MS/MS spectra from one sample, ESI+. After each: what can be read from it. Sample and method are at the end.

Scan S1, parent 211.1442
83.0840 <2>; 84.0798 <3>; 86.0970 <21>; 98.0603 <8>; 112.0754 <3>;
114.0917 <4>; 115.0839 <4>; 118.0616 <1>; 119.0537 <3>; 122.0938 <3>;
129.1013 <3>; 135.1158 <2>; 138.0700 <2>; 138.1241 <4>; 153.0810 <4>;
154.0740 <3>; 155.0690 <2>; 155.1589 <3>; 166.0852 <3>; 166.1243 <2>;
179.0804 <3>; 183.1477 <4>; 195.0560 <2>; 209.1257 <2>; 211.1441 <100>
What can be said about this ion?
Ion formula C11H19N2O2+; adduct and structure open. Class: Carboxylic acids and derivatives. Estimated probability 0.92. RT = 507 s.
Assigned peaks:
- 83.0840 C6H11+
- 84.0798 C5H10N+
- 86.0970 C5H12N+
- 98.0603 C5H8NO+
- 112.0754 C6H10NO+
- 114.0917 C6H12NO+
- 129.1013 C6H13N2O+
- 135.1158 C10H15+
- 166.0852 C9H12NO2+
- 183.1477 C10H19N2O+
- 211.1441 C11H19N2O2+ (precursor)
Ranked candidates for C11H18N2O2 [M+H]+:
- Cyclo(proline-leucine), CC(C)CC1NC(=O)C2CCCN2C1=O: 12%
- CCCCC1NC(=O)C2CCCN2C1=O: 4%
- none of these: 84%

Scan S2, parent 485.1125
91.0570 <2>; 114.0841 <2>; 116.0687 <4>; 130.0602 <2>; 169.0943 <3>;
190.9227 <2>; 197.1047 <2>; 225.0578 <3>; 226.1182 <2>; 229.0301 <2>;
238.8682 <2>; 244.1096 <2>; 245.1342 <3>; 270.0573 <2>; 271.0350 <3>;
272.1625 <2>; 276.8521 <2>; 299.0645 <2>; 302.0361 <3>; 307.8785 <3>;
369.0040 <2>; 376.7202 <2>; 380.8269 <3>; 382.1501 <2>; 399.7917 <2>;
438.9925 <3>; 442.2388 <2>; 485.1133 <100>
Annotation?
Ion formula C23H21F3N2NaO3S+; adduct and structure open. This ion alone may not settle the call. Estimated probability 0.97. RT = 356 s.
Assigned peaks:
- 91.0570 C4H11S+
- 116.0687 C5H10NO2+
- 130.0602 C7H9NNa+
- 485.1133 C23H21F3N2NaO3S+ (precursor)

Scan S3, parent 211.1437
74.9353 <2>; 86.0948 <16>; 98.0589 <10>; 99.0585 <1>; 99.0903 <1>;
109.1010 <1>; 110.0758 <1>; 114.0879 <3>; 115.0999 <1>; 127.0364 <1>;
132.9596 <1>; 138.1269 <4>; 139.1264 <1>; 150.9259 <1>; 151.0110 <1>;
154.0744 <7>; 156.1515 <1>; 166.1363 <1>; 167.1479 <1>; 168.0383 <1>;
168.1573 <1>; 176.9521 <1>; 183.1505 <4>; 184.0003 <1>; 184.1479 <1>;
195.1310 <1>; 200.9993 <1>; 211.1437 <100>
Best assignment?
Ion formula C11H19N2O2+; adduct and structure open. Class: Carboxylic acids and derivatives. Estimated probability 0.98. RT = 668 s.
Assigned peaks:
- 86.0948 C5H12N+
- 98.0589 C5H8NO+
- 99.0903 C5H11N2+
- 109.1010 C8H13+
- 138.1269 C9H16N+
- 211.1437 C11H19N2O2+ (precursor)
Ranked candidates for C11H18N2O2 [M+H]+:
- Cyclo(proline-leucine), CC(C)CC1NC(=O)C2CCCN2C1=O: 39%
- CCCCC1NC(=O)C2CCCN2C1=O: 5%
- none of these: 56%

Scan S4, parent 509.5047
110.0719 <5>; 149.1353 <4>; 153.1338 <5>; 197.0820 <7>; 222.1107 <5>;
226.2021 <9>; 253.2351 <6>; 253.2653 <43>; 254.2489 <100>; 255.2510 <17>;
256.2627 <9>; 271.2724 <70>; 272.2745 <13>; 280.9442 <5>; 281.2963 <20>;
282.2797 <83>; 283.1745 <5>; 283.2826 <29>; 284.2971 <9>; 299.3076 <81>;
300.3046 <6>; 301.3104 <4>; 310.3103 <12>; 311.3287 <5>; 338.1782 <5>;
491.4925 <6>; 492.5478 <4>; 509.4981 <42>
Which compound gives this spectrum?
C32H65N2O2+; most likely C32H64N2O2 as [M+H]+. No structure assigned. Estimated probability 0.90. RT = 558 s.
Assigned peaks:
- 254.2489 C16H32NO+
- 256.2627 C16H34NO+
- 271.2724 C16H35N2O+
- 281.2963 C18H37N2+
- 282.2797 C18H36NO+
- 310.3103 C20H40NO+
- 311.3287 C21H43O+
- 491.4925 C32H63N2O+
- 509.4981 C32H65N2O2+ (precursor)
Ranked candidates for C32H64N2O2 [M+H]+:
- N-[2-(tetradecanoylamino)ethyl]hexadecanamide, CCCCCCCCCCCCCCCC(=O)NCCNC(=O)CCCCCCCCCCCCC: 50%
- none of these: 50%

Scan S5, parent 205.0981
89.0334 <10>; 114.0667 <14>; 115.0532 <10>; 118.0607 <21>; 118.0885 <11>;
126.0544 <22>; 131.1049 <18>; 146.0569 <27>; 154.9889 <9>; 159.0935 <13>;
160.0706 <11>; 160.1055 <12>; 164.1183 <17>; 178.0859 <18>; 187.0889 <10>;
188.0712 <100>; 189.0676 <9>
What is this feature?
C11H13N2O2+; most likely C11H12N2O2 as [M+H]+. No structure assigned. Estimated probability 0.92. RT = 519 s.
Assigned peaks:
- 89.0334 C2H5N2O2+
- 115.0532 C9H7+
- 126.0544 C6H8NO2+
- 178.0859 C10H12NO2+
- 188.0712 C11H10NO2+
Ranked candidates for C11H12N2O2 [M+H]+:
- 2-(1H-indol-3-ylmethylamino)acetic acid, O=C(O)CNCc1c[nH]c2ccccc12: 13%
- Tryptophan, NC(Cc1c[nH]c2ccccc12)C(=O)O: 6%
- none of these: 81%

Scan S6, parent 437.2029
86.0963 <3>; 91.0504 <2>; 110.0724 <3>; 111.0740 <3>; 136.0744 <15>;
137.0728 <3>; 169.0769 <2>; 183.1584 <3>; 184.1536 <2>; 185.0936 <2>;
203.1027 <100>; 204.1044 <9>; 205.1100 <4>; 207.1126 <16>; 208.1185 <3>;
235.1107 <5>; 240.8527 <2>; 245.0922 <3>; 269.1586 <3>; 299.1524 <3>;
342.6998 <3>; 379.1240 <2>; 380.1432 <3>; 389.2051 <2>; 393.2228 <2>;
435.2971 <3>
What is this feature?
C20H29N4O7+; most likely C20H28N4O7 as [M+H]+. No structure assigned. Estimated probability 0.91. RT = 349 s.
Assigned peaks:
- 136.0744 C8H10NO+
- 203.1027 C8H15N2O4+
- 207.1126 C11H15N2O2+
- 235.1107 C17H15O+
Ranked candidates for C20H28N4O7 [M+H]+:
- CC(N)C(=O)NC(Cc1ccc(O)cc1)C(=O)N1CCCC1C(=O)NC(CO)C(=O)O (in silico): 21%
- none of these: 79%

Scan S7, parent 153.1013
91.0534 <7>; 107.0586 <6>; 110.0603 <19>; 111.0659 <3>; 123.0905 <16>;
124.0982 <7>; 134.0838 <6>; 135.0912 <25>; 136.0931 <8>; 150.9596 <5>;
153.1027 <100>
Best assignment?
C8H13N2O+; most likely C8H12N2O as [M+H]+. No structure assigned. Estimated probability 0.87. RT = 538 s.
Assigned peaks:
- 91.0534 C7H7+
- 107.0586 C6H7N2+
- 110.0603 C6H8NO+
- 123.0905 C7H11N2+
- 135.0912 C8H11N2+
- 153.1027 C8H13N2O+ (precursor)

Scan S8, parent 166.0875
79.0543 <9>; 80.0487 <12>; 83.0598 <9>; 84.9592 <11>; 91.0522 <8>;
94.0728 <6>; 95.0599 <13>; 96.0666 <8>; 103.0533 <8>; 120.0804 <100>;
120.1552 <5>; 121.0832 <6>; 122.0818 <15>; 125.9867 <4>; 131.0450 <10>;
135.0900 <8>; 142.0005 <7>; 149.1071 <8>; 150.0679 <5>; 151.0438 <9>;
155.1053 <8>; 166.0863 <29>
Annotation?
C9H12NO2+; most likely C9H11NO2 as [M+H]+. No structure assigned. Estimated probability 0.91. RT = 389 s.
Assigned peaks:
- 79.0543 C6H7+
- 80.0487 C5H6N+
- 91.0522 C7H7+
- 103.0533 C8H7+
- 120.0804 C8H10N+
- 166.0863 C9H12NO2+ (precursor)
Ranked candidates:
- Cinnamic acid, O=C(O)C=Cc1ccccc1 as [M+NH4]+: 13%
- Phenylalanine, NC(Cc1ccccc1)C(=O)O as [M+H]+: 5%
- none of these: 82%

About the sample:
MS platform: maXis 4G
Run details: run type: blank
Study: AMG Bloom Attack
